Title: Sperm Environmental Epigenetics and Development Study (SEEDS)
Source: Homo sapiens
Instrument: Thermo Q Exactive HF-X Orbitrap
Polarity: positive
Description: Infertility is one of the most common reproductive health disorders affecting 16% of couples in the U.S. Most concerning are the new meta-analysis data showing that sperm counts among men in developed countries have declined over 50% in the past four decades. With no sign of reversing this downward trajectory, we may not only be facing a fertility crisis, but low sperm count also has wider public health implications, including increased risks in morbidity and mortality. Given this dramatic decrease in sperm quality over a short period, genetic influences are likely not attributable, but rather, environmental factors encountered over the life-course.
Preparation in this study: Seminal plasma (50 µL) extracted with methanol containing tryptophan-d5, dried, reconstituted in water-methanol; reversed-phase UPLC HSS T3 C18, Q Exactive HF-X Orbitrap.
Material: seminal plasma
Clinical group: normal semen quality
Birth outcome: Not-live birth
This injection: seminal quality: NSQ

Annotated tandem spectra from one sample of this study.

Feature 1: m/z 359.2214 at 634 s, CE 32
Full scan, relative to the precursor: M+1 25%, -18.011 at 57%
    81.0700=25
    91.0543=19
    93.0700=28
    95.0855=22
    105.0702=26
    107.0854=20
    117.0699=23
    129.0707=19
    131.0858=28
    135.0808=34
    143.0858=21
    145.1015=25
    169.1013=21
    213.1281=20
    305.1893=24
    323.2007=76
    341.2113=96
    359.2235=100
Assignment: Composition C22H31O4+; not identified further.
Peaks: 359.2235 C22H31O4+ (precursor) | 341.2113 C22H29O3+ (loss of H2O) | 323.2007 C22H27O2+ (loss of 2 H2O) | 305.1893 C22H25O+ (loss of 3 H2O) | 213.1281 C15H17O+ | 169.1013 C13H13+ | 145.1015 C11H13+ | 143.0858 C11H11+ | 135.0808 C9H11O+ | 131.0858 C10H11+ | 129.0707 C10H9+ | 117.0699 C9H9+ | 107.0854 C8H11+ | 105.0702 C8H9+ | 95.0855 C7H11+ | 93.0700 C7H9+ | 91.0543 C7H7+ | 81.0700 C6H9+

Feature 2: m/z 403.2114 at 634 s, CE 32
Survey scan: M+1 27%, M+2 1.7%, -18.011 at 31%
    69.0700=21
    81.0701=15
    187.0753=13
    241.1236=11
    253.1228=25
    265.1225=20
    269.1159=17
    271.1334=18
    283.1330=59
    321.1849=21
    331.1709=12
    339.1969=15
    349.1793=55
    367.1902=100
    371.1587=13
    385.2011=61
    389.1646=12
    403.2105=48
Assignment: Composition C23H31O6+; not identified further.
Peaks: 403.2105 C23H31O6+ (precursor) | 385.2011 C23H29O5+ (loss of H2O) | 367.1902 C23H27O4+ (loss of 2 H2O) | 349.1793 C23H25O3+ (loss of 3 H2O) | 339.1969 C22H27O3+ (loss of CH2O2 + H2O) | 321.1849 C22H25O2+ (loss of CH6O4) | 283.1330 C18H19O3+ | 271.1334 C17H19O3+ | 253.1228 C17H17O2+ | 187.0753 C12H11O2+ | 81.0701 C6H9+ | 69.0700 C5H9+

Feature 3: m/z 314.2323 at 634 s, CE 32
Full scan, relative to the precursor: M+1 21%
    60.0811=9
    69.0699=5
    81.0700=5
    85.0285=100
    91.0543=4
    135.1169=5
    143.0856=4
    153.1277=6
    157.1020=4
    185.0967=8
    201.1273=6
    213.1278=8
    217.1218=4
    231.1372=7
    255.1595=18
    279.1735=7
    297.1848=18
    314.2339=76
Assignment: Level 3: CAR 10:1 | C17H31NO4 | [M+H]+.
Peaks: 314.2339 C17H32NO4+ (precursor) | 255.1595 C14H23O4+ (loss of C3H9N) | 201.1273 C14H17O+ | 153.1277 C10H17O+ | 143.0856 C11H11+ | 135.1169 C10H15+ | 85.0285 C4H5O2+ | 81.0700 C6H9+ | 69.0699 C5H9+ | 60.0811 C3H10N+

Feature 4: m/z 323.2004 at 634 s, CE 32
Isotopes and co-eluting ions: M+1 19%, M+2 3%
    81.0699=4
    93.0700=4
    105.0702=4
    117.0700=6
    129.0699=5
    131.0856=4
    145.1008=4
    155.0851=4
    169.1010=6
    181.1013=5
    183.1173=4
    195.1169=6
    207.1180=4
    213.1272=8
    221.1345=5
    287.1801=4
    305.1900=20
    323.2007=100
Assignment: Composition C22H27O2+; not identified further. Possibly an in-source product of 1.
Peaks: 323.2007 C22H27O2+ (precursor) | 305.1900 C22H25O+ (loss of H2O) | 287.1801 C22H23+ (loss of 2 H2O) | 213.1272 C15H17O+ | 195.1169 C15H15+ | 183.1173 C14H15+ | 181.1013 C14H13+ | 169.1010 C13H13+ | 155.0851 C12H11+ | 145.1008 C11H13+ | 131.0856 C10H11+ | 129.0699 C10H9+ | 117.0700 C9H9+ | 105.0702 C8H9+ | 93.0700 C7H9+ | 81.0699 C6H9+

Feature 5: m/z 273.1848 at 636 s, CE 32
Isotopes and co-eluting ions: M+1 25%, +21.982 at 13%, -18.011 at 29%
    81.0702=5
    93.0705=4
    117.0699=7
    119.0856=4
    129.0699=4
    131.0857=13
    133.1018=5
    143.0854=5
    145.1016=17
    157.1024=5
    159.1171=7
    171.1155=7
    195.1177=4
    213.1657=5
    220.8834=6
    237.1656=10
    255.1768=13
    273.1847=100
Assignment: Composition C18H25O2+; not identified further.
Peaks: 273.1847 C18H25O2+ (precursor) | 195.1177 C15H15+ (loss of C3H10O2) | 159.1171 C12H15+ | 145.1016 C11H13+ | 143.0854 C11H11+ | 133.1018 C10H13+ | 131.0857 C10H11+ | 129.0699 C10H9+ | 119.0856 C9H11+ | 117.0699 C9H9+ | 93.0705 C7H9+ | 81.0702 C6H9+

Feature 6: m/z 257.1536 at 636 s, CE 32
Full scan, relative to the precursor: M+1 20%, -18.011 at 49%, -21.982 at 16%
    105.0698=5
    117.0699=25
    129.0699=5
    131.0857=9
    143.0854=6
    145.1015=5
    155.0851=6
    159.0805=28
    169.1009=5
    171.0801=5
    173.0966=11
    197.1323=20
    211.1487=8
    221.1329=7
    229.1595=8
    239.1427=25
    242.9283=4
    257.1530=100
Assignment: Composition C17H21O2+; not identified further.
Peaks: 257.1530 C17H21O2+ (precursor) | 239.1427 C17H19O+ (loss of H2O) | 229.1595 C16H21O+ (loss of CO) | 221.1329 C17H17+ (loss of 2 H2O) | 211.1487 C16H19+ (loss of CH2O2) | 197.1323 C15H17+ (loss of C2H4O2) | 173.0966 C12H13O+ (loss of C5H8O) | 171.0801 C12H11O+ (loss of C5H10O) | 169.1009 C13H13+ (loss of C4H8O2) | 159.0805 C11H11O+ (loss of C6H10O) | 155.0851 C12H11+ | 145.1015 C11H13+ | 143.0854 C11H11+ | 131.0857 C10H11+ | 129.0699 C10H9+ | 117.0699 C9H9+ | 105.0698 C8H9+

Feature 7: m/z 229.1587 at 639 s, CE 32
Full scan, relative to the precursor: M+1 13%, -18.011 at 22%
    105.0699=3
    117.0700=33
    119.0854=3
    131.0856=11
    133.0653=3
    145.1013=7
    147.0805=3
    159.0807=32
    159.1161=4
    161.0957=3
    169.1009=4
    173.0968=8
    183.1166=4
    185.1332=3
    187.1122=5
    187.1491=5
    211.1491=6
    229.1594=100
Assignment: Composition C16H21O+; not identified further.
Peaks: 229.1594 C16H21O+ (precursor) | 211.1491 C16H19+ (loss of H2O) | 187.1491 C14H19+ (loss of C2H2O) | 187.1122 C13H15O+ (loss of C3H6) | 185.1332 C14H17+ (loss of C2H4O) | 183.1166 C14H15+ (loss of C2H6O) | 173.0968 C12H13O+ (loss of C4H8) | 169.1009 C13H13+ (loss of C3H8O) | 161.0957 C11H13O+ (loss of C5H8) | 159.1161 C12H15+ (loss of C4H6O) | 159.0807 C11H11O+ (loss of C5H10) | 147.0805 C10H11O+ (loss of C6H10) | 145.1013 C11H13+ (loss of C5H8O) | 133.0653 C9H9O+ (loss of C7H12) | 131.0856 C10H11+ (loss of C6H10O) | 119.0854 C9H11+ | 117.0700 C9H9+ | 105.0699 C8H9+

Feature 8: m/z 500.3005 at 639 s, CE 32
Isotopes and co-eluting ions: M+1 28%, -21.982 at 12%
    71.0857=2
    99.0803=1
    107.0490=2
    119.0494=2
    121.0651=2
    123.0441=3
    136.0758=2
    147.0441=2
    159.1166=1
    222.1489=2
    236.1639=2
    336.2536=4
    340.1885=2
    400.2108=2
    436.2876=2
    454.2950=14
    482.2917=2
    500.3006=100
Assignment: Composition C29H42NO6+; not identified further.
Peaks: 500.3006 C29H42NO6+ (precursor) | 482.2917 C29H40NO5+ (loss of H2O) | 454.2950 C28H40NO4+ (loss of CH2O2) | 400.2108 C23H30NO5+ | 340.1885 C18H28O6+• | 336.2536 C20H34NO3+ | 236.1639 C14H22NO2+ | 222.1489 C13H20NO2+ | 159.1166 C12H15+ | 147.0441 C9H7O2+ | 136.0758 C8H10NO+ | 123.0441 C7H7O2+ | 121.0651 C8H9O+ | 119.0494 C8H7O+ | 107.0490 C7H7O+ | 99.0803 C6H11O+ | 71.0857 C5H11+

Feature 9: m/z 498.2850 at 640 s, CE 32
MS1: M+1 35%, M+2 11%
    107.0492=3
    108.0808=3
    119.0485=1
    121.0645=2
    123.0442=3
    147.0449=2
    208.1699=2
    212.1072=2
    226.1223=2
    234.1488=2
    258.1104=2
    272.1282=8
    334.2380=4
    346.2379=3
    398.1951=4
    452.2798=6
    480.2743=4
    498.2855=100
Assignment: Composition C29H40NO6+; not identified further.
Peaks: 498.2855 C29H40NO6+ (precursor) | 480.2743 C29H38NO5+ (loss of H2O) | 452.2798 C28H38NO4+ (loss of CH2O2) | 398.1951 C23H28NO5+ | 346.2379 C21H32NO3+ | 334.2380 C20H32NO3+ | 272.1282 C16H18NO3+ | 258.1104 C12H18O6+• | 234.1488 C14H20NO2+ | 226.1223 C15H16NO+ | 212.1072 C14H14NO+ | 208.1699 C13H22NO+ | 147.0449 C9H7O2+ | 123.0442 C7H7O2+ | 121.0645 C8H9O+ | 119.0485 C8H7O+ | 108.0808 C7H10N+ | 107.0492 C7H7O+

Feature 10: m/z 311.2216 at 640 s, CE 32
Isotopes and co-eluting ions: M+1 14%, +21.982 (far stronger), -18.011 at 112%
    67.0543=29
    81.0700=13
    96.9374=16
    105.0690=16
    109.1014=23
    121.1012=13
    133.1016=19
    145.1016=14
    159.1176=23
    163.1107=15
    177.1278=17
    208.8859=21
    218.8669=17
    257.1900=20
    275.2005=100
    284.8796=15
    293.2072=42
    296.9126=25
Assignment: Composition C18H31O4+; not identified further.
Peaks: 275.2005 C18H27O2+ (loss of 2 H2O) | 257.1900 C18H25O+ (loss of 3 H2O) | 177.1278 C12H17O+ | 159.1176 C12H15+ | 145.1016 C11H13+ | 133.1016 C10H13+ | 121.1012 C9H13+ | 109.1014 C8H13+ | 105.0690 C8H9+ | 81.0700 C6H9+ | 67.0543 C5H7+

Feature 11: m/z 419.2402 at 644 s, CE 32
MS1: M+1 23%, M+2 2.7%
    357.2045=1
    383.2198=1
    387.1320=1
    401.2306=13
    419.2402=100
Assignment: Likely formula C22H36O6 ([M+Na]+, ion C22H36NaO6+).
Peaks: 419.2402 C22H36NaO6+ (precursor) | 401.2306 C22H34NaO5+ (loss of H2O) | 357.2045 C20H30NaO4+ (loss of C2H6O2)
Candidates for C22H36O6 [M+Na]+, with the chance of each: CCCCCC1(C=CC2C(O)CC(O)C2CC=CCCCC(=O)O)OCCO1 (0.11) | CC(O)CCC(C)(C)C(O)C=CC1C(O)CC(=O)C1CC=CCCCC(=O)O (0.06) | 16,16-dimethyl-6-keto Prostaglandin E1, CCCCC(C)(C)C(O)C=CC1C(O)CC(=O)C1CC(=O)CCCCC(=O)O (0.05) | CCCCCC(O)C=CC1C(O)CC(=O)C1CC=CCCCC(=O)OCCO (in silico) (0.03) | none of these (0.75)

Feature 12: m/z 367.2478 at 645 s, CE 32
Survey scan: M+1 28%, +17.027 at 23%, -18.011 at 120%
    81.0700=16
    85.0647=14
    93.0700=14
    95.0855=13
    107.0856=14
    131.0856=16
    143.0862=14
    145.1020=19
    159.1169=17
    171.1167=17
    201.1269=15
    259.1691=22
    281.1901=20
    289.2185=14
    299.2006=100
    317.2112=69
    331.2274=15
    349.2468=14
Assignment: Composition C21H35O5+; not identified further.
Peaks: 331.2274 C21H31O3+ (loss of 2 H2O) | 317.2112 C20H29O3+ (loss of CH6O2) | 299.2006 C20H27O2+ (loss of CH8O3) | 281.1901 C20H25O+ (loss of CH10O4) | 201.1269 C14H17O+ | 171.1167 C13H15+ | 159.1169 C12H15+ | 145.1020 C11H13+ | 143.0862 C11H11+ | 131.0856 C10H11+ | 107.0856 C8H11+ | 95.0855 C7H11+ | 93.0700 C7H9+ | 85.0647 C5H9O+ | 81.0700 C6H9+

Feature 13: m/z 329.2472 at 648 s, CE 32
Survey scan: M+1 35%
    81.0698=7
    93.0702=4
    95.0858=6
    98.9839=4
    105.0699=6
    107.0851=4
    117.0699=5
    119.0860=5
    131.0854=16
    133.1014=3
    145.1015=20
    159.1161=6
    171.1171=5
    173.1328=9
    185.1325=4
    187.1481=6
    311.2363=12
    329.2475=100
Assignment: Composition C22H33O2+; not identified further.
Peaks: 329.2475 C22H33O2+ (precursor) | 311.2363 C22H31O+ (loss of H2O) | 187.1481 C14H19+ | 185.1325 C14H17+ | 173.1328 C13H17+ | 171.1171 C13H15+ | 159.1161 C12H15+ | 145.1015 C11H13+ | 133.1014 C10H13+ | 131.0854 C10H11+ | 119.0860 C9H11+ | 117.0699 C9H9+ | 107.0851 C8H11+ | 105.0699 C8H9+ | 95.0858 C7H11+ | 93.0702 C7H9+ | 81.0698 C6H9+

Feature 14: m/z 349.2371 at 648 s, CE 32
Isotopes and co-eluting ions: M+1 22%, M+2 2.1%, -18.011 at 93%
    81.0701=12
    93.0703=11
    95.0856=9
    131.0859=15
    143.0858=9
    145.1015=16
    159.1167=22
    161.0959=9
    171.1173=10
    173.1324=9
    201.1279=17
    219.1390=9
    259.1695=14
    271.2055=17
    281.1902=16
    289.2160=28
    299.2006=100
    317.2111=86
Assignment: Composition C21H33O4+; not identified further.
Peaks: 317.2111 C20H29O3+ (loss of CH4O) | 299.2006 C20H27O2+ (loss of CH6O2) | 289.2160 C19H29O2+ (loss of C2H4O2) | 281.1902 C20H25O+ (loss of CH8O3) | 271.2055 C19H27O+ (loss of C2H6O3) | 259.1695 C17H23O2+ (loss of C4H10O2) | 219.1390 C14H19O2+ | 201.1279 C14H17O+ | 173.1324 C13H17+ | 171.1173 C13H15+ | 161.0959 C11H13O+ | 159.1167 C12H15+ | 145.1015 C11H13+ | 143.0858 C11H11+ | 131.0859 C10H11+ | 95.0856 C7H11+ | 93.0703 C7H9+ | 81.0701 C6H9+

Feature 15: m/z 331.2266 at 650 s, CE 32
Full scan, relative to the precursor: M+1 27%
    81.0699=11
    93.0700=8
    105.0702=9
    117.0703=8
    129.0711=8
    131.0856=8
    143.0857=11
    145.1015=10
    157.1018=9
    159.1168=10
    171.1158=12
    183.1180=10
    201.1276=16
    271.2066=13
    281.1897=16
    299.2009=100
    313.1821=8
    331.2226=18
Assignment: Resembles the [M+H]+ spectrum of a known compound (CCCCC=CC=CC1=C(C=CCCCCC(=O)O)CCC1=O, m/z 317.2111); the precursor differs by +CH2. So [M+H]+ of C21H30O3. Treat the relationship as a lead only.
Peaks: 299.2009 C20H27O2+ (loss of CH4O) | 281.1897 C20H25O+ (loss of CH6O2) | 271.2066 C19H27O+ (loss of C2H4O2) | 201.1276 C14H17O+ | 159.1168 C12H15+ | 157.1018 C12H13+ | 145.1015 C11H13+ | 143.0857 C11H11+ | 131.0856 C10H11+ | 117.0703 C9H9+ | 105.0702 C8H9+ | 93.0700 C7H9+ | 81.0699 C6H9+

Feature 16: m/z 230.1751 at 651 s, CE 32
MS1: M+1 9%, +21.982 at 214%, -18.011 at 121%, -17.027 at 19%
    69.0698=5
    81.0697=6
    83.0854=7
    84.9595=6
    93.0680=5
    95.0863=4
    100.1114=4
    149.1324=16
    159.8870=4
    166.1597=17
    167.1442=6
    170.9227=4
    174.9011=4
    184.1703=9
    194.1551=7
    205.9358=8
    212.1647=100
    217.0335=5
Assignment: Likely formula C12H23NO3 ([M+H]+, ion C12H24NO3+).
Peaks: 212.1647 C12H22NO2+ (loss of H2O) | 194.1551 C12H20NO+ (loss of 2 H2O) | 184.1703 C11H22NO+ (loss of CH2O2) | 166.1597 C11H20N+ (loss of CH2O2 + H2O) | 149.1324 C11H17+ (loss of CH7NO3) | 95.0863 C7H11+ | 83.0854 C6H11+ | 81.0697 C6H9+ | 69.0698 C5H9+
Candidates for C12H23NO3 [M+H]+, with the chance of each: 12-amino-12-oxododecanoic acid, NC(=O)CCCCCCCCCCC(=O)O (in silico) (0.21) | none of these (0.79)

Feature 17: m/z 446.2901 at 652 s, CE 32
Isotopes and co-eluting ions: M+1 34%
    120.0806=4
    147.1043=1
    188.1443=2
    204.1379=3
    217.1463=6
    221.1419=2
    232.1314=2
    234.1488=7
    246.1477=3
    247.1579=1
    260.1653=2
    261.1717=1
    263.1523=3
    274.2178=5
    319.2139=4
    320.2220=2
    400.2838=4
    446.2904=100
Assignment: Composition C26H40NO5+; not identified further.
Peaks: 446.2904 C26H40NO5+ (precursor) | 400.2838 C25H38NO3+ (loss of CH2O2) | 320.2220 C19H30NO3+ | 319.2139 C19H29NO3+• | 263.1523 C15H21NO3+• | 260.1653 C16H22NO2+ | 234.1488 C14H20NO2+ | 221.1419 C13H19NO2+• | 217.1463 C14H19NO+• | 204.1379 C13H18NO+ | 188.1443 C13H18N+ | 147.1043 C10H13N+• | 120.0806 C8H10N+

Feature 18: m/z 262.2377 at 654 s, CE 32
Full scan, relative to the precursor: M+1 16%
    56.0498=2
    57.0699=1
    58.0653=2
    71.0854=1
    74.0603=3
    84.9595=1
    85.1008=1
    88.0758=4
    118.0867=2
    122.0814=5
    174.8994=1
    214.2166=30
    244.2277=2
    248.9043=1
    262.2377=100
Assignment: Composition C14H32NO3+; not identified further.
Peaks: 262.2377 C14H32NO3+ (precursor) | 244.2277 C14H30NO2+ (loss of H2O) | 214.2166 C13H28NO+ (loss of CH4O2) | 122.0814 C4H12NO3+ | 118.0867 C5H12NO2+ | 88.0758 C4H10NO+ | 74.0603 C3H8NO+ | 58.0653 C3H8N+ | 57.0699 C4H9+ | 56.0498 C3H6N+

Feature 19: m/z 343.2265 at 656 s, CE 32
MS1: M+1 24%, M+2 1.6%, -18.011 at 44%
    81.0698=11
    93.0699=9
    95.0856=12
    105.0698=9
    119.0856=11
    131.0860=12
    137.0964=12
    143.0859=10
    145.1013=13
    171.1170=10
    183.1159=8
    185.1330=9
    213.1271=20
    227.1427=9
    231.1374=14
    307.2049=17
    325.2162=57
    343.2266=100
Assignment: Composition C22H31O3+; not identified further.
Peaks: 343.2266 C22H31O3+ (precursor) | 325.2162 C22H29O2+ (loss of H2O) | 307.2049 C22H27O+ (loss of 2 H2O) | 231.1374 C15H19O2+ | 227.1427 C16H19O+ | 213.1271 C15H17O+ | 185.1330 C14H17+ | 171.1170 C13H15+ | 145.1013 C11H13+ | 143.0859 C11H11+ | 137.0964 C9H13O+ | 131.0860 C10H11+ | 119.0856 C9H11+ | 105.0698 C8H9+ | 95.0856 C7H11+ | 93.0699 C7H9+ | 81.0698 C6H9+

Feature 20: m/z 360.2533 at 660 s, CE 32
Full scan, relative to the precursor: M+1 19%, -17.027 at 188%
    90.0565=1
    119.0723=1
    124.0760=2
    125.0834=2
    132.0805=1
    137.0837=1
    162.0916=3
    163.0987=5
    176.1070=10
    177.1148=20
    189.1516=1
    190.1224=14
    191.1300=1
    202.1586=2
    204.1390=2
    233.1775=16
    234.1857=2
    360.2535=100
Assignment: Composition C22H34NO3+; not identified further.
Peaks: 360.2535 C22H34NO3+ (precursor) | 234.1857 C15H24NO+ | 233.1775 C15H23NO+• | 204.1390 C13H18NO+ | 202.1586 C14H20N+ | 190.1224 C12H16NO+ | 176.1070 C11H14NO+ | 163.0987 C10H13NO+• | 162.0916 C10H12NO+ | 132.0805 C9H10N+ | 124.0760 C7H10NO+

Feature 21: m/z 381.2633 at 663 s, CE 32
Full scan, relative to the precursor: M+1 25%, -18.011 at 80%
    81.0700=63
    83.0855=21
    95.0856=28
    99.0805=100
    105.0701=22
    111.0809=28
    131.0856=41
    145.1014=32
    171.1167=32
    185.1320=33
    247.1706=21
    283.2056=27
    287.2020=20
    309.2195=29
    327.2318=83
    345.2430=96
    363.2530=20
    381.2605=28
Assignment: Composition C22H37O5+; not identified further.
Peaks: 381.2605 C22H37O5+ (precursor) | 363.2530 C22H35O4+ (loss of H2O) | 345.2430 C22H33O3+ (loss of 2 H2O) | 327.2318 C22H31O2+ (loss of 3 H2O) | 283.2056 C20H27O+ (loss of C2H10O4) | 185.1320 C14H17+ | 171.1167 C13H15+ | 145.1014 C11H13+ | 131.0856 C10H11+ | 111.0809 C7H11O+ | 105.0701 C8H9+ | 99.0805 C6H11O+ | 95.0856 C7H11+ | 83.0855 C6H11+ | 81.0700 C6H9+

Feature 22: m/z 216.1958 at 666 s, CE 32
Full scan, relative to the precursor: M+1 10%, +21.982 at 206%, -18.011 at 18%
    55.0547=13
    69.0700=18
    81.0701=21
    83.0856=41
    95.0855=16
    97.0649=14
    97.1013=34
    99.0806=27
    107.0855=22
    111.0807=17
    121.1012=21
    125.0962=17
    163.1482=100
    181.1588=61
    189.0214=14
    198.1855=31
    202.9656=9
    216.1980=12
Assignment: Composition C12H26NO2+; not identified further.
Peaks: 216.1980 C12H26NO2+ (precursor) | 198.1855 C12H24NO+ (loss of H2O) | 181.1588 C12H21O+ (loss of H2O + NH3) | 163.1482 C12H19+ (loss of 2 H2O + NH3) | 121.1012 C9H13+ (loss of C3H13NO2) | 111.0807 C7H11O+ | 107.0855 C8H11+ | 99.0806 C6H11O+ | 97.1013 C7H13+ | 97.0649 C6H9O+ | 95.0855 C7H11+ | 83.0856 C6H11+ | 81.0701 C6H9+ | 69.0700 C5H9+ | 55.0547 C4H7+

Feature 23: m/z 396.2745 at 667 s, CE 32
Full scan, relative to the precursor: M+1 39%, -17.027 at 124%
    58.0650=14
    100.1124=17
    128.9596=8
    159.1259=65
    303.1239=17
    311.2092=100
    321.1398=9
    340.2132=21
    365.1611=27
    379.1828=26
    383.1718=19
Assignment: Composition C22H38NO5+; not identified further. This ion alone may not settle the call.
Peaks: 340.2132 C18H30NO5+ (loss of C4H8) | 311.2092 C17H29NO4+•

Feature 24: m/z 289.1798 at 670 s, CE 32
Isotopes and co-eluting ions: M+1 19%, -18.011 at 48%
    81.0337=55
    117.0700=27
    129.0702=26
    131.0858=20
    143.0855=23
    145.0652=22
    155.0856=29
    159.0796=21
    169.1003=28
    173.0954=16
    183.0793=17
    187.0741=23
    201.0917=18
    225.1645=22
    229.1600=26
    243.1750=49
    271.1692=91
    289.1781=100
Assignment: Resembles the [M+H-2H2O]+ spectrum of Arbaprostil (CCCCCC(C)(O)C=CC1C(O)CC(=O)C1CC=CCCCC(=O)O, m/z 331.2268); the precursor differs by -C3H6. That gives C18H25O3+. The scaffold is a hypothesis.
Peaks: 289.1781 C18H25O3+ (precursor) | 271.1692 C18H23O2+ (loss of H2O) | 225.1645 C17H21+ (loss of CH2O2 + H2O) | 201.0917 C13H13O2+ (loss of C5H12O) | 173.0954 C12H13O+ | 159.0796 C11H11O+ | 155.0856 C12H11+ | 145.0652 C10H9O+ | 143.0855 C11H11+ | 131.0858 C10H11+ | 129.0702 C10H9+ | 117.0700 C9H9+ | 81.0337 C5H5O+

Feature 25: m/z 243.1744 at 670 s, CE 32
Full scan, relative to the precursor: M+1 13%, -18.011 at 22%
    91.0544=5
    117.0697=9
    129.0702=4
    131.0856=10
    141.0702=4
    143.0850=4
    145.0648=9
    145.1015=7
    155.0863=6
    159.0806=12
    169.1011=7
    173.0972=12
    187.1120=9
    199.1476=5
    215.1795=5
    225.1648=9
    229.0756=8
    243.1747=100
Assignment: Composition C17H23O+; not identified further.
Peaks: 243.1747 C17H23O+ (precursor) | 225.1648 C17H21+ (loss of H2O) | 215.1795 C16H23+ (loss of CO) | 199.1476 C15H19+ (loss of C2H4O) | 187.1120 C13H15O+ (loss of C4H8) | 169.1011 C13H13+ (loss of C4H10O) | 159.0806 C11H11O+ (loss of C6H12) | 155.0863 C12H11+ (loss of C5H12O) | 145.1015 C11H13+ (loss of C6H10O) | 145.0648 C10H9O+ (loss of C7H14) | 143.0850 C11H11+ | 141.0702 C11H9+ | 131.0856 C10H11+ | 129.0702 C10H9+ | 117.0697 C9H9+ | 91.0544 C7H7+

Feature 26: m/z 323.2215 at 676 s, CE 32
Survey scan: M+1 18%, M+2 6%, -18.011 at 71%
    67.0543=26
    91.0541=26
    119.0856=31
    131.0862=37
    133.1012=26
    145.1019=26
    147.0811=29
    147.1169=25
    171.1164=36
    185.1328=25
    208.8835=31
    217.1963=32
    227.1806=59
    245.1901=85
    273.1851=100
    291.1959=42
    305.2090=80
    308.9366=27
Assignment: Composition C19H31O4+; not identified further.
Peaks: 291.1959 C18H27O3+ (loss of CH4O) | 273.1851 C18H25O2+ (loss of CH6O2) | 245.1901 C17H25O+ (loss of C2H6O3) | 227.1806 C17H23+ (loss of C2H8O4) | 171.1164 C13H15+ | 147.1169 C11H15+ | 147.0811 C10H11O+ | 145.1019 C11H13+ | 133.1012 C10H13+ | 131.0862 C10H11+ | 119.0856 C9H11+ | 91.0541 C7H7+ | 67.0543 C5H7+

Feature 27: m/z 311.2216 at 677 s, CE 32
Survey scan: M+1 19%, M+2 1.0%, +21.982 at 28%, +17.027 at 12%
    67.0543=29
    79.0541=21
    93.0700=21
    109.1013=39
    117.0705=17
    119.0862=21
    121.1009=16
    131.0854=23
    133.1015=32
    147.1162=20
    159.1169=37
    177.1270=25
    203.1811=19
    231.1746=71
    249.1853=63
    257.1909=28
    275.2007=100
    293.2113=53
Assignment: Composition C18H31O4+; not identified further.
Peaks: 293.2113 C18H29O3+ (loss of H2O) | 275.2007 C18H27O2+ (loss of 2 H2O) | 257.1909 C18H25O+ (loss of 3 H2O) | 249.1853 C16H25O2+ (loss of C2H6O2) | 231.1746 C16H23O+ (loss of C2H8O3) | 177.1270 C12H17O+ | 159.1169 C12H15+ | 147.1162 C11H15+ | 133.1015 C10H13+ | 131.0854 C10H11+ | 121.1009 C9H13+ | 119.0862 C9H11+ | 117.0705 C9H9+ | 109.1013 C8H13+ | 93.0700 C7H9+ | 79.0541 C6H7+ | 67.0543 C5H7+

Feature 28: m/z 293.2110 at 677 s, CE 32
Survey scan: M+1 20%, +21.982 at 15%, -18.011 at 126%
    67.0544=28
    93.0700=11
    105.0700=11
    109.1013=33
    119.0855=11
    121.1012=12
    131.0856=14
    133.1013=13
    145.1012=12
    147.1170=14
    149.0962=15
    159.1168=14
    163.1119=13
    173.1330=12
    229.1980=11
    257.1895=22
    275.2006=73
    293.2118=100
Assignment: Composition C18H29O3+; not identified further.
Peaks: 293.2118 C18H29O3+ (precursor) | 275.2006 C18H27O2+ (loss of H2O) | 257.1895 C18H25O+ (loss of 2 H2O) | 173.1330 C13H17+ | 163.1119 C11H15O+ | 159.1168 C12H15+ | 149.0962 C10H13O+ | 147.1170 C11H15+ | 145.1012 C11H13+ | 133.1013 C10H13+ | 131.0856 C10H11+ | 121.1012 C9H13+ | 119.0855 C9H11+ | 109.1013 C8H13+ | 105.0700 C8H9+ | 93.0700 C7H9+ | 67.0544 C5H7+

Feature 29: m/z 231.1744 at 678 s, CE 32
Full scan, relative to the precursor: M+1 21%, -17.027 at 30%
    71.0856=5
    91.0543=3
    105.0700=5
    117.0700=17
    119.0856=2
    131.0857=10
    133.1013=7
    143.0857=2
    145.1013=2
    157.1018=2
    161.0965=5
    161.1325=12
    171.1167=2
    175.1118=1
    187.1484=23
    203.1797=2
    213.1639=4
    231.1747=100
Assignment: Composition C16H23O+; not identified further. Co-elutes with 27, which gives this ion as a fragment: possibly formed in the source.
Peaks: 231.1747 C16H23O+ (precursor) | 213.1639 C16H21+ (loss of H2O) | 203.1797 C15H23+ (loss of CO) | 187.1484 C14H19+ (loss of C2H4O) | 175.1118 C12H15O+ (loss of C4H8) | 171.1167 C13H15+ (loss of C3H8O) | 161.1325 C12H17+ (loss of C4H6O) | 161.0965 C11H13O+ (loss of C5H10) | 157.1018 C12H13+ (loss of C4H10O) | 145.1013 C11H13+ (loss of C5H10O) | 143.0857 C11H11+ (loss of C5H12O) | 133.1013 C10H13+ (loss of C6H10O) | 131.0857 C10H11+ | 119.0856 C9H11+ | 117.0700 C9H9+ | 105.0700 C8H9+ | 91.0543 C7H7+ | 71.0856 C5H11+
